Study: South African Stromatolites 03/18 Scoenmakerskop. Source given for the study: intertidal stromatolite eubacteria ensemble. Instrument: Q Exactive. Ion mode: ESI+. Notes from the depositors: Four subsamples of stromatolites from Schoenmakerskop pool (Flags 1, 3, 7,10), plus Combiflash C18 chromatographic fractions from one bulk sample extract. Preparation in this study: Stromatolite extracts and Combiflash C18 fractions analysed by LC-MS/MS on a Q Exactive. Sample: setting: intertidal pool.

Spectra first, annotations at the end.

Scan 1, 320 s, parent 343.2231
strong (>30%): 163.0755 [C10H11O2+] 343.2227 [C17H31N2O5+ precursor]
medium (5-30%): 105.0336 [C7H5O+]
weak (<5%): 95.0856 [C7H11+] 105.0702 [C8H9+] 121.1011 [C9H13+] 237.0908 325.2125 [C17H29N2O4+]
Scan 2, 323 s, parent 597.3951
strong (>30%): 505.3320 [C33H45O4+] 597.3947 [C40H53O4+ precursor]
medium (5-30%): 107.0856 [C8H11+] 119.0857 [C9H11+] 121.1014 [C9H13+] 145.1015 [C11H13+] 147.1171 [C11H15+] 151.0758 [C9H11O2+] 165.0913 [C10H13O2+] 221.1543 [C14H21O2+]
Scan 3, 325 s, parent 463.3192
strong (>30%): 86.0966 [C5H12N+] 120.0810 [C8H10N+] 180.1021 [C10H14NO2+] 256.2273 [C15H30NO2+]
weak (<5%): 163.0760 [C10H11O2+]
Scan 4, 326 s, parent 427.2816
strong (>30%): 427.2811 [C25H40NaO4+ precursor]
medium (5-30%): 119.0858 [C9H11+] 121.1011 [C9H13+] 131.0855 [C10H11+] 133.1009 [C10H13+] 145.1015 [C11H13+] 157.1015 [C12H13+] 159.1168 [C12H15+] 173.1324 [C13H17+] 209.1326 [C16H17+]
Scan 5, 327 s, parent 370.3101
strong (>30%): 88.1123 [C5H14N+]
medium (5-30%): 117.0700 [C9H9+] 131.0859 [C10H11+] 145.1019 [C11H13+] 156.1387 [C9H18NO+] 171.1168 [C13H15+] 227.1279 241.1954 [C18H25+] 283.2060 [C20H27O+] 370.3094 [C25H40NO+ precursor]
Scan 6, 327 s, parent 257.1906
strong (>30%): 257.1908 [C18H25O+ precursor]
medium (5-30%): 95.0858 [C7H11+] 121.1015 [C9H13+] 145.1013 [C11H13+] 157.1013 [C12H13+] 159.1172 [C12H15+] 173.1329 [C13H17+] 173.9888 199.1485 [C15H19+] 213.1644 [C16H21+]
Scan 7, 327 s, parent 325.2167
strong (>30%): 93.0701 [C7H9+] 95.0494 [C6H7O+] 95.0857 [C7H11+] 107.0857 [C8H11+] 119.0858 [C9H11+] 121.0648 [C8H9O+] 121.1013 [C9H13+] 133.0650 [C9H9O+] 137.0963 [C9H13O+] 145.1013 [C11H13+]
Scan 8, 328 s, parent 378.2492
strong (>30%): 129.0184 [C5H5O4+] 185.0811 [C9H13O4+]
medium (5-30%): 157.0136 [C6H5O5+] 259.1546 [C13H23O5+]
weak (<5%): 195.9709
Scan 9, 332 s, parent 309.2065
strong (>30%): 137.0599 [C8H9O2+] 277.1805 [C17H25O3+]
medium (5-30%): 81.0702 [C6H9+] 111.0440 [C6H7O2+] 161.0964 [C11H13O+] 203.1801 [C15H23+] 213.1645 [C16H21+] 231.1750 [C16H23O+] 249.1855 [C16H25O2+] 295.1913 [C17H27O4+]
Scan 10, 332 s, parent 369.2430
strong (>30%): 95.0857 [C7H11+] 107.0857 [C8H11+] 109.1013 [C8H13+] 119.0857 [C9H11+] 121.1013 [C9H13+] 133.1014 [C10H13+] 137.0599 [C8H9O2+] 145.1014 [C11H13+] 157.1014 [C12H13+] 159.1171 [C12H15+]
Scan 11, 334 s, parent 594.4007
strong (>30%): 135.0806 [C9H11O+] 173.0964 [C12H13O+] 309.2066 [C18H29O4+]
medium (5-30%): 101.0599 [C5H9O2+] 101.0963 [C6H13O+] 119.0706 [C5H11O3+] 175.1122 [C12H15O+] 191.1067 [C12H15O2+] 235.1335 [C14H19O3+] 253.1439 [C14H21O4+]
Scan 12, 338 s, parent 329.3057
strong (>30%): 81.0701 [C6H9+] 95.0857 [C7H11+] 97.1014 [C7H13+] 109.1013 [C8H13+] 121.1014 [C9H13+] 275.2731 [C20H35+] 311.2949 [C20H39O2+]
medium (5-30%): 83.0858 [C6H11+] 135.1168 [C10H15+] 149.1329 [C11H17+]

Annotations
1 (343.2231): C17H31N2O5+ fits the precursor and fragments; [M+H]+ of C17H30N2O5. Structure not assigned.
2 (597.3951): Best ion formula, uncertain: C40H53O4+. Class: Prenol lipids.
3 (463.3192): C26H43N2O5+; most likely C26H42N2O5 as [M+H]+. No structure assigned. Class: Carboxylic acids and derivatives.
Candidates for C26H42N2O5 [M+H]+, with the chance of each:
CCCCCCCCC(O)C(=O)NC(CC(C)C)C(=O)NC(Cc1ccccc1)C(=O)OC (in silico): 7%
CCCCCCCC(O)CC(=O)NC(CC(C)C)C(=O)NC(Cc1ccccc1)C(=O)OC (in silico): 5%
none of these: 88%
4 (427.2816): Ion C25H40NaO4+; neutral C25H40O4, RDBE 6; structure open.
5 (370.3101): Ion C25H40NO+; neutral C25H39NO, RDBE 7; structure open.
6 (257.1906): The ion is C18H25O+. Class: Prenol lipids.
7 (325.2167): The ion is C22H29O2+.
8 (378.2492): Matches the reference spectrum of Tributyl citrate. Formula C18H32O7, ion [M+NH4]+, structure CCCCOC(=O)CC(O)(CC(=O)OCCCC)C(=O)OCCCC. Compound class: Carboxylic acids and derivatives.
9 (309.2065): The ion is C18H29O4+. May be an in-source fragment of 11.
10 (369.2430): The ion is C24H33O3+.
11 (594.4007): C33H56NO8+; most likely C33H52O8 as [M+NH4]+. No structure assigned. Class: Benzene and substituted derivatives.
Candidates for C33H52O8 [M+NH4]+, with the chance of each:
CCCCOCCOCC(O)COc1ccc(C(C)(C)c2ccc(OCC(O)COCCOCCCC)cc2)cc1 (in silico): 21%
none of these: 79%
12 (329.3057): C20H41O3+; most likely C20H40O3 as [M+H]+. No structure assigned. Class: Fatty Acyls.
